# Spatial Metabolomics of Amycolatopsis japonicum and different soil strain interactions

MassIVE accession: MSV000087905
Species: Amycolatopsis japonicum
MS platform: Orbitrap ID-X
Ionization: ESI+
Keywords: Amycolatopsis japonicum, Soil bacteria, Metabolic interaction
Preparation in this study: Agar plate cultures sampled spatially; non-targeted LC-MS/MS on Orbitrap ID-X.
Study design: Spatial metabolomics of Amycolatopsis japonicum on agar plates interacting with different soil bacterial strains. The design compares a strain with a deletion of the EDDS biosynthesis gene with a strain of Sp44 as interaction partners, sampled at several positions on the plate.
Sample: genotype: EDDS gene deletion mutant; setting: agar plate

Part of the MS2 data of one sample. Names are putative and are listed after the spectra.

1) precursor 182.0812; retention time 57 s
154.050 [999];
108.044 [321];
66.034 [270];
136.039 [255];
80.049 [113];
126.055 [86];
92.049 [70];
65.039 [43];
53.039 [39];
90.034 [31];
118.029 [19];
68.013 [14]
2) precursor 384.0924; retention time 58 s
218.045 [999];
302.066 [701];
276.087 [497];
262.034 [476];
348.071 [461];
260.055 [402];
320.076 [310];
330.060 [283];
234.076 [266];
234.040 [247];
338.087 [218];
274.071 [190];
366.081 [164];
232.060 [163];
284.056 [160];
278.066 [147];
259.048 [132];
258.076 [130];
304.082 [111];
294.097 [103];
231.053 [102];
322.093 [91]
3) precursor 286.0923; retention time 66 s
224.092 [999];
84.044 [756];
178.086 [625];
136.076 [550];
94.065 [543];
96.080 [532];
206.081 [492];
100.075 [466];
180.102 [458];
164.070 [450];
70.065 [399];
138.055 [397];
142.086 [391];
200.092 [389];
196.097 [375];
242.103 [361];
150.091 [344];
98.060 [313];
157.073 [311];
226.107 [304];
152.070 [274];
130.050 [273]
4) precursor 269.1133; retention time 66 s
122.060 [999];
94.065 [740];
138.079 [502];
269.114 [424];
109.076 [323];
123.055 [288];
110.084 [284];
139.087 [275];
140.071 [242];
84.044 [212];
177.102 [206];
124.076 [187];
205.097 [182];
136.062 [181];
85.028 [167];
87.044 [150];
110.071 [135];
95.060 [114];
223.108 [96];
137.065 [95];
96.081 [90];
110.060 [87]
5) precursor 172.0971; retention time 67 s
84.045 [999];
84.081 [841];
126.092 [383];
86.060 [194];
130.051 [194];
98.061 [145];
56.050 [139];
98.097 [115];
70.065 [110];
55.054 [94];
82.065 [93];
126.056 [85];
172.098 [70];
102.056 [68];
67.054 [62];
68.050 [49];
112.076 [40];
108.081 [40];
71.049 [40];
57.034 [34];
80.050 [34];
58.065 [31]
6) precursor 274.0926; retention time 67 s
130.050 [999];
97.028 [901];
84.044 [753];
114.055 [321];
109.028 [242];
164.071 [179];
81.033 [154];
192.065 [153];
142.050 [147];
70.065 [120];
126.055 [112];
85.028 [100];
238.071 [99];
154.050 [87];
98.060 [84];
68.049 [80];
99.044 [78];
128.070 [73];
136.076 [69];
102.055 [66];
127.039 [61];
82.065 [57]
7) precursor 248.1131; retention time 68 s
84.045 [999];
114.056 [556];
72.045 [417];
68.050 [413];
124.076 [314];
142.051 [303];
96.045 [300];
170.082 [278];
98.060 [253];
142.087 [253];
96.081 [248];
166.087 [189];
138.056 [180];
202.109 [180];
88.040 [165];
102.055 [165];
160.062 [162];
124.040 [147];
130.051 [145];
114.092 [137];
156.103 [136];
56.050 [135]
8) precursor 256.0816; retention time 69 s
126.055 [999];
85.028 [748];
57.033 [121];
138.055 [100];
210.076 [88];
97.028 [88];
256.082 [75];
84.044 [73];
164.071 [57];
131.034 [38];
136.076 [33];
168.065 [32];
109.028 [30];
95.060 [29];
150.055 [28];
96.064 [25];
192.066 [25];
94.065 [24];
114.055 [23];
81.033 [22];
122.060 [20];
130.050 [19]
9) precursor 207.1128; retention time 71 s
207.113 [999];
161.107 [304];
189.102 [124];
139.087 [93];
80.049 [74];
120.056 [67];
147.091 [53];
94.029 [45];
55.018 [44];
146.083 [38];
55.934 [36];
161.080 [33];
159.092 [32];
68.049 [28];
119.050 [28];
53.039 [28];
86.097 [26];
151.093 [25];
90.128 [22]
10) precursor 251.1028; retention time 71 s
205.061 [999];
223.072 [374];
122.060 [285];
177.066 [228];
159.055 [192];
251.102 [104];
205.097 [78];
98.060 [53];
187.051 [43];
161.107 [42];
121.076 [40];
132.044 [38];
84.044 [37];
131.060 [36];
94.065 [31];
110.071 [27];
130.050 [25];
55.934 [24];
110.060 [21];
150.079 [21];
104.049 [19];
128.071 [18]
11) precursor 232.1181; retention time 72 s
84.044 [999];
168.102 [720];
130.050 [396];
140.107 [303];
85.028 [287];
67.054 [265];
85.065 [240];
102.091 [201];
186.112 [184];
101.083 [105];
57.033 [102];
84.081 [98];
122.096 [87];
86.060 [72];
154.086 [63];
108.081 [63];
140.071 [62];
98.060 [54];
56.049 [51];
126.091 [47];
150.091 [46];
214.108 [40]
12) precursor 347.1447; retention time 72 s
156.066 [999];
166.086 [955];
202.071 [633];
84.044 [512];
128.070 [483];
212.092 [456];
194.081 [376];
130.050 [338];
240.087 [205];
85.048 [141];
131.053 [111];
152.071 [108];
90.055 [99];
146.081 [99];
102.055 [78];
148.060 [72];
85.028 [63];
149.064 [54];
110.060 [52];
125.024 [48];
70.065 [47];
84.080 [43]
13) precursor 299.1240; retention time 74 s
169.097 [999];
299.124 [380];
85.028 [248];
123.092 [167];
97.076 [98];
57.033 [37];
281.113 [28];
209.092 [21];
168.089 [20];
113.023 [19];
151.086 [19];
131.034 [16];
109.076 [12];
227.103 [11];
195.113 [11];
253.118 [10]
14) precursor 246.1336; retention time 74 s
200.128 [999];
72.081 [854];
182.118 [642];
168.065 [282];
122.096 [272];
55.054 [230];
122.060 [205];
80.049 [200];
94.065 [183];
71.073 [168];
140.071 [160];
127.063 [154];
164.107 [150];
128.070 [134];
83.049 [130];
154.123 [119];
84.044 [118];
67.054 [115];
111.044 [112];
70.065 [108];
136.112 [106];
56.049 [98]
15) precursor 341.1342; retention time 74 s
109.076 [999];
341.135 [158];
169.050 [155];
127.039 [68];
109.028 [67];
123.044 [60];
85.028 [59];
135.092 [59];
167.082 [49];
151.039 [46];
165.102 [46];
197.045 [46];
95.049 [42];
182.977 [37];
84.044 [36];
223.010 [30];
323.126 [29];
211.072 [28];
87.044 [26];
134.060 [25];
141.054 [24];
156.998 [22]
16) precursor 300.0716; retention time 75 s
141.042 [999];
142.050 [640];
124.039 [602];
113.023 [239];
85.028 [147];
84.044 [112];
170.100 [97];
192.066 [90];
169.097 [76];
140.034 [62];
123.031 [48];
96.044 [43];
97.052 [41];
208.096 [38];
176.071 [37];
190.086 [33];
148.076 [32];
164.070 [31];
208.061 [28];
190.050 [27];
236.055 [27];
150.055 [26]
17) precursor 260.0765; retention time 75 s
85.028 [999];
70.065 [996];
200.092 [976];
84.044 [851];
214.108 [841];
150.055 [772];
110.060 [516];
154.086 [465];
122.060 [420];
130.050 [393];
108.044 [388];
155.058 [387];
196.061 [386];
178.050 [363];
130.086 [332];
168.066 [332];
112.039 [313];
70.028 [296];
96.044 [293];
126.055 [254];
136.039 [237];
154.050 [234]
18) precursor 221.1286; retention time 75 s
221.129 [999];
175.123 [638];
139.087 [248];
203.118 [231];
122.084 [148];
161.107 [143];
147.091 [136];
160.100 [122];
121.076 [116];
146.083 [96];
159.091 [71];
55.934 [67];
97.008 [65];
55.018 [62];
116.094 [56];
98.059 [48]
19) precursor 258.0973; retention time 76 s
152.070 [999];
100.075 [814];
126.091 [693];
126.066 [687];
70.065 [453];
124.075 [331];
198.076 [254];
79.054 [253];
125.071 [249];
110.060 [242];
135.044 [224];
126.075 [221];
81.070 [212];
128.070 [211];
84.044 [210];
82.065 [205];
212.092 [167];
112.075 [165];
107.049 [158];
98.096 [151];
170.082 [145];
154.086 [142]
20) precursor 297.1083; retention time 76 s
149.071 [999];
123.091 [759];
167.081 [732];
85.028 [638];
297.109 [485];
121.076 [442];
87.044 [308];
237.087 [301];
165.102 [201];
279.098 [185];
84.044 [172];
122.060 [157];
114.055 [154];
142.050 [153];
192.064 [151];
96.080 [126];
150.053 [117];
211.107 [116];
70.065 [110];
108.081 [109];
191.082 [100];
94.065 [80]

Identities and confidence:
1 (182.0812): Likely formula C9H11NO3 ([M+H]+, ion C9H12NO3+). Class: Pyridines and derivatives. (p = 0.99).
Fragment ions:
m/z 154.050 C7H8NO3+ loss of C2H4
m/z 136.039 C7H6NO2+ loss of C2H6O
m/z 126.055 C6H8NO2+ loss of C3H4O
m/z 108.044 C6H6NO+ loss of C3H6O2
m/z 92.049 C6H6N+ loss of C3H6O3
m/z 80.049 C5H6N+
m/z 66.034 C4H4N+
m/z 65.039 C5H5+
2 (384.0924): Likely formula C16H17NO10 ([M+H]+, ion C16H18NO10+). (p = 0.95).
Fragment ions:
m/z 366.081 C16H16NO9+ loss of H2O
m/z 348.071 C16H14NO8+ loss of 2 H2O
m/z 338.087 C15H16NO8+ loss of CH2O2
m/z 330.060 C16H12NO7+ loss of 3 H2O
m/z 322.093 C15H16NO7+ loss of CH2O3
m/z 320.076 C15H14NO7+ loss of CH2O2 + H2O
m/z 304.082 C15H14NO6+ loss of CH4O4
m/z 302.066 C15H12NO6+ loss of CH6O4
m/z 294.097 C14H16NO6+ loss of C2H2O4
m/z 284.056 C15H10NO5+
m/z 278.066 C13H12NO6+
m/z 276.087 C14H14NO5+
m/z 274.071 C14H12NO5+
m/z 262.034 C12H8NO6+
m/z 260.055 C13H10NO5+
m/z 259.048 C13H9NO5+•
m/z 258.076 C14H12NO4+
m/z 234.076 C12H12NO4+
m/z 234.040 C11H8NO5+
m/z 232.060 C12H10NO4+
m/z 231.053 C12H9NO4+•
m/z 218.045 C11H8NO4+
3 (286.0923): Ion formula probably C12H16NO7+. (p = 0.81).
Fragment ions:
m/z 242.103 C11H16NO5+ loss of CO2
m/z 224.092 C11H14NO4+ loss of CH2O3
m/z 206.081 C11H12NO3+ loss of CH4O4
m/z 200.092 C9H14NO4+ loss of C3H2O3
m/z 196.097 C10H14NO3+ loss of C2H2O4
m/z 180.102 C10H14NO2+
m/z 178.086 C10H12NO2+
m/z 164.070 C9H10NO2+
m/z 152.070 C8H10NO2+
m/z 150.091 C9H12NO+
m/z 142.086 C7H12NO2+
m/z 138.055 C7H8NO2+
m/z 136.076 C8H10NO+
m/z 130.050 C5H8NO3+
m/z 100.075 C5H10NO+
m/z 98.060 C5H8NO+
m/z 96.080 C6H10N+
m/z 94.065 C6H8N+
m/z 84.044 C4H6NO+
m/z 70.065 C4H8N+
4 (269.1133): Likely formula C12H16N2O5 ([M+H]+, ion C12H17N2O5+). Class: Carboxylic acids and derivatives.
Fragment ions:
m/z 269.114 C12H17N2O5+ (precursor)
m/z 223.108 C11H15N2O3+ loss of CH2O2
m/z 205.097 C11H13N2O2+ loss of CH2O2 + H2O
m/z 177.102 C10H13N2O+ loss of C2H4O4
m/z 140.071 C7H10NO2+
m/z 139.087 C7H11N2O+
m/z 138.079 C7H10N2O+•
m/z 124.076 C7H10NO+
m/z 123.055 C6H7N2O+
m/z 122.060 C7H8NO+
m/z 110.060 C6H8NO+
m/z 109.076 C6H9N2+
m/z 96.081 C6H10N+
m/z 95.060 C5H7N2+
m/z 94.065 C6H8N+
m/z 87.044 C4H7O2+
m/z 85.028 C4H5O2+
m/z 84.044 C4H6NO+
5 (172.0971): The ion is C8H14NO3+. May be an in-source fragment.
Fragment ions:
m/z 172.098 C8H14NO3+ (precursor)
m/z 126.092 C7H12NO+ loss of CH2O2
m/z 126.056 C6H8NO2+ loss of C2H6O
m/z 112.076 C6H10NO+ loss of C2H4O2
m/z 108.081 C7H10N+ loss of CH2O2 + H2O
m/z 102.056 C4H8NO2+ loss of C4H6O
m/z 98.097 C6H12N+ loss of C2H2O3
m/z 98.061 C5H8NO+ loss of C3H6O2
m/z 86.060 C4H8NO+ loss of C4H6O2
m/z 84.081 C5H10N+ loss of C3H4O3
m/z 84.045 C4H6NO+ loss of C4H8O2
m/z 82.065 C5H8N+ loss of C3H6O3
m/z 70.065 C4H8N+
m/z 68.050 C4H6N+
m/z 67.054 C5H7+
m/z 56.050 C3H6N+
m/z 55.054 C4H7+
6 (274.0926): The ion is C11H16NO7+. Class: Carboxylic acids and derivatives.
Chance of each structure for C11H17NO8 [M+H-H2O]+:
O=C(O)C1CCC(=O)N1CC1(O)OCC(O)C(O)C1O, p=0.08
N-Fructosyl pyroglutamate, O=C(O)C1CCC(=O)N1CC1(O)OC(CO)C(O)C1O, p=0.04
none of these, p=0.88
Fragment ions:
m/z 238.071 C11H12NO5+ loss of 2 H2O
m/z 192.065 C10H10NO3+ loss of CH6O4
m/z 164.071 C9H10NO2+
m/z 154.050 C7H8NO3+
m/z 142.050 C6H8NO3+
m/z 136.076 C8H10NO+
m/z 130.050 C5H8NO3+
m/z 128.070 C6H10NO2+
m/z 127.039 C6H7O3+
m/z 126.055 C6H8NO2+
m/z 114.055 C5H8NO2+
m/z 109.028 C6H5O2+
m/z 102.055 C4H8NO2+
m/z 99.044 C5H7O2+
m/z 98.060 C5H8NO+
m/z 97.028 C5H5O2+
m/z 85.028 C4H5O2+
m/z 84.044 C4H6NO+
m/z 82.065 C5H8N+
m/z 81.033 C5H5O+
m/z 70.065 C4H8N+
m/z 68.049 C4H6N+
7 (248.1131): The ion is C10H18NO6+.
Fragment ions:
m/z 130.051 C5H8NO3+
m/z 124.076 C7H10NO+
m/z 124.040 C6H6NO2+
m/z 114.092 C6H12NO+
m/z 114.056 C5H8NO2+
m/z 102.055 C4H8NO2+
m/z 98.060 C5H8NO+
m/z 96.081 C6H10N+
m/z 96.045 C5H6NO+
m/z 88.040 C3H6NO2+
m/z 84.045 C4H6NO+
m/z 72.045 C3H6NO+
m/z 68.050 C4H6N+
m/z 56.050 C3H6N+
8 (256.0816): The ion is C11H14NO6+. (p = 0.99).
Fragment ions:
m/z 256.082 C11H14NO6+ (precursor)
m/z 210.076 C10H12NO4+ loss of CH2O2
m/z 164.071 C9H10NO2+ loss of C2H4O4
m/z 138.055 C7H8NO2+
m/z 126.055 C6H8NO2+
m/z 97.028 C5H5O2+
m/z 85.028 C4H5O2+
m/z 84.044 C4H6NO+
m/z 57.033 C3H5O+
9 (207.1128): Likely formula C11H14N2O2 ([M+H]+, ion C11H15N2O2+).
Chance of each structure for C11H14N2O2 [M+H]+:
3-(5,6,7,8-tetrahydro-1,8-naphthyridin-2-yl)propanoic acid, O=C(O)CCc1ccc2c(n1)NCCC2, p=0.16
none of these, p=0.84
Fragment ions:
m/z 207.113 C11H15N2O2+ (precursor)
m/z 189.102 C11H13N2O+ loss of H2O
m/z 161.107 C10H13N2+ loss of CH2O2
m/z 159.092 C10H11N2+ loss of CH4O2
m/z 147.091 C9H11N2+ loss of C2H4O2
m/z 146.083 C9H10N2+•
m/z 139.087 C7H11N2O+ loss of C4H4O
m/z 94.029 C5H4NO+
m/z 86.097 C5H12N+
m/z 80.049 C5H6N+
m/z 68.049 C4H6N+
m/z 55.018 C3H3O+
m/z 53.039 C4H5+
10 (251.1028): The ion is C12H15N2O4+.
Fragment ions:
m/z 251.102 C12H15N2O4+ (precursor)
m/z 223.072 C10H11N2O4+ loss of C2H4
m/z 205.097 C11H13N2O2+ loss of CH2O2
m/z 205.061 C10H9N2O3+ loss of C2H6O
m/z 187.051 C10H7N2O2+ loss of C2H8O2
m/z 177.066 C9H9N2O2+ loss of C3H6O2
m/z 161.107 C10H13N2+ loss of C2H2O4
m/z 159.055 C9H7N2O+ loss of C3H8O3
m/z 122.060 C7H8NO+
m/z 121.076 C7H9N2+
m/z 98.060 C5H8NO+
11 (232.1181): Likely formula C10H17NO5 ([M+H]+, ion C10H18NO5+). Class: Carboxylic acids and derivatives. (p = 0.91).
Fragment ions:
m/z 214.108 C10H16NO4+ loss of H2O
m/z 186.112 C9H16NO3+ loss of CH2O2
m/z 168.102 C9H14NO2+ loss of CH2O2 + H2O
m/z 154.086 C8H12NO2+ loss of C2H6O3
m/z 150.091 C9H12NO+ loss of CH6O4
m/z 140.107 C8H14NO+ loss of C2H4O4
m/z 140.071 C7H10NO2+ loss of C3H8O3
m/z 130.050 C5H8NO3+
m/z 126.091 C7H12NO+
m/z 122.096 C8H12N+
m/z 108.081 C7H10N+
m/z 102.091 C5H12NO+
m/z 98.060 C5H8NO+
m/z 86.060 C4H8NO+
m/z 85.065 C5H9O+
m/z 85.028 C4H5O2+
m/z 84.081 C5H10N+
m/z 84.044 C4H6NO+
m/z 67.054 C5H7+
m/z 57.033 C3H5O+
m/z 56.049 C3H6N+
12 (347.1447): Ion formula probably C14H23N2O8+. Class: Carboxylic acids and derivatives. (p = 0.81).
Fragment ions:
m/z 212.092 C10H14NO4+
m/z 202.071 C8H12NO5+
m/z 194.081 C10H12NO3+
m/z 166.086 C9H12NO2+
m/z 156.066 C7H10NO3+
m/z 152.071 C8H10NO2+
m/z 148.060 C5H10NO4+
m/z 146.081 C6H12NO3+
m/z 130.050 C5H8NO3+
m/z 128.070 C6H10NO2+
m/z 125.024 C6H5O3+
m/z 110.060 C6H8NO+
m/z 102.055 C4H8NO2+
m/z 90.055 C3H8NO2+
m/z 85.028 C4H5O2+
m/z 84.080 C5H10N+
m/z 84.044 C4H6NO+
m/z 70.065 C4H8N+
13 (299.1240): The ion is C13H19N2O6+. Class: Carboxylic acids and derivatives.
Fragment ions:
m/z 299.124 C13H19N2O6+ (precursor)
m/z 169.097 C8H13N2O2+
m/z 123.092 C7H11N2+
m/z 97.076 C5H9N2+
m/z 85.028 C4H5O2+
14 (246.1336): Likely formula C11H19NO5 ([M+H]+, ion C11H20NO5+). Class: Carboxylic acids and derivatives. (p = 0.99).
Fragment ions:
m/z 200.128 C10H18NO3+ loss of CH2O2
m/z 182.118 C10H16NO2+ loss of CH2O2 + H2O
m/z 168.065 C8H10NO3+ loss of C3H10O2
m/z 164.107 C10H14NO+ loss of CH6O4
m/z 154.123 C9H16NO+ loss of C2H4O4
m/z 140.071 C7H10NO2+
m/z 136.112 C9H14N+
m/z 128.070 C6H10NO2+
m/z 122.096 C8H12N+
m/z 122.060 C7H8NO+
m/z 111.044 C6H7O2+
m/z 94.065 C6H8N+
m/z 84.044 C4H6NO+
m/z 83.049 C5H7O+
m/z 80.049 C5H6N+
m/z 72.081 C4H10N+
m/z 70.065 C4H8N+
m/z 67.054 C5H7+
m/z 56.049 C3H6N+
m/z 55.054 C4H7+
15 (341.1342): Ion formula probably C15H21N2O7+.
Fragment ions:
m/z 341.135 C15H21N2O7+ (precursor)
m/z 197.045 C9H9O5+
m/z 169.050 C8H9O4+
m/z 167.082 C8H11N2O2+
m/z 165.102 C9H13N2O+
m/z 151.039 C8H7O3+
m/z 135.092 C8H11N2+
m/z 127.039 C6H7O3+
m/z 123.044 C7H7O2+
m/z 109.076 C6H9N2+
m/z 109.028 C6H5O2+
m/z 95.049 C6H7O+
m/z 85.028 C4H5O2+
16 (300.0716): The ion is C12H14NO8+.
Fragment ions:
m/z 192.066 C10H10NO3+
m/z 142.050 C6H8NO3+
m/z 141.042 C6H7NO3+•
m/z 140.034 C6H6NO3+
m/z 124.039 C6H6NO2+
m/z 113.023 C5H5O3+
m/z 96.044 C5H6NO+
m/z 85.028 C4H5O2+
m/z 84.044 C4H6NO+
17 (260.0765): The ion is C10H14NO7+. Class: Carboxylic acids and derivatives.
Fragment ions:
m/z 196.061 C9H10NO4+ loss of CH2O2 + H2O
m/z 178.050 C9H8NO3+ loss of CH6O4
m/z 168.066 C8H10NO3+ loss of C2H4O4
m/z 155.058 C7H9NO3+•
m/z 154.086 C8H12NO2+
m/z 154.050 C7H8NO3+
m/z 150.055 C8H8NO2+
m/z 136.039 C7H6NO2+
m/z 130.086 C6H12NO2+
m/z 130.050 C5H8NO3+
m/z 126.055 C6H8NO2+
m/z 122.060 C7H8NO+
m/z 112.039 C5H6NO2+
m/z 110.060 C6H8NO+
m/z 108.044 C6H6NO+
m/z 96.044 C5H6NO+
m/z 85.028 C4H5O2+
m/z 84.044 C4H6NO+
m/z 70.065 C4H8N+
m/z 70.028 C3H4NO+
18 (221.1286): The ion is C12H17N2O2+. (p = 0.97).
Fragment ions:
m/z 221.129 C12H17N2O2+ (precursor)
m/z 203.118 C12H15N2O+ loss of H2O
m/z 175.123 C11H15N2+ loss of CH2O2
m/z 161.107 C10H13N2+ loss of C2H4O2
m/z 160.100 C10H12N2+•
m/z 159.091 C10H11N2+ loss of C2H6O2
m/z 147.091 C9H11N2+ loss of C3H6O2
m/z 146.083 C9H10N2+•
m/z 139.087 C7H11N2O+ loss of C5H6O
m/z 122.084 C7H10N2+•
m/z 121.076 C7H9N2+
m/z 98.059 C5H8NO+
m/z 55.018 C3H3O+
19 (258.0973): The ion is C11H16NO6+.
Fragment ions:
m/z 212.092 C10H14NO4+ loss of CH2O2
m/z 198.076 C9H12NO4+ loss of C2H4O2
m/z 170.082 C8H12NO3+ loss of C3H4O3
m/z 154.086 C8H12NO2+
m/z 152.070 C8H10NO2+
m/z 135.044 C8H7O2+
m/z 126.091 C7H12NO+
m/z 124.075 C7H10NO+
m/z 112.075 C6H10NO+
m/z 110.060 C6H8NO+
m/z 107.049 C7H7O+
m/z 100.075 C5H10NO+
m/z 98.096 C6H12N+
m/z 84.044 C4H6NO+
m/z 82.065 C5H8N+
m/z 81.070 C6H9+
m/z 79.054 C6H7+
m/z 70.065 C4H8N+
20 (297.1083): Likely formula C13H16N2O6 ([M+H]+, ion C13H17N2O6+).
Chance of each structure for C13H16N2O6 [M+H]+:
O=C(O)CCCN=CC=C1C=C(C(=O)O)NC(C(=O)O)C1, p=0.16
O=C(O)CCC(N=CC=C1C=C(C(=O)O)NCC1)C(=O)O, p=0.10
Cc1ncc(CO)c(C=NC(CCC(=O)O)C(=O)O)c1O, p=0.09
Cc1ncc(CO)c(C=NC(C)(CC(=O)O)C(=O)O)c1O, p=0.05
none of these, p=0.60
Fragment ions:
m/z 297.109 C13H17N2O6+ (precursor)
m/z 279.098 C13H15N2O5+ loss of H2O
m/z 237.087 C11H13N2O4+ loss of C2H4O2
m/z 211.107 C10H15N2O3+ loss of C3H2O3
m/z 191.082 C10H11N2O2+
m/z 167.081 C8H11N2O2+
m/z 165.102 C9H13N2O+
m/z 149.071 C8H9N2O+
m/z 142.050 C6H8NO3+
m/z 123.091 C7H11N2+
m/z 122.060 C7H8NO+
m/z 121.076 C7H9N2+
m/z 114.055 C5H8NO2+
m/z 108.081 C7H10N+
m/z 96.080 C6H10N+
m/z 94.065 C6H8N+
m/z 87.044 C4H7O2+
m/z 85.028 C4H5O2+
m/z 84.044 C4H6NO+
m/z 70.065 C4H8N+
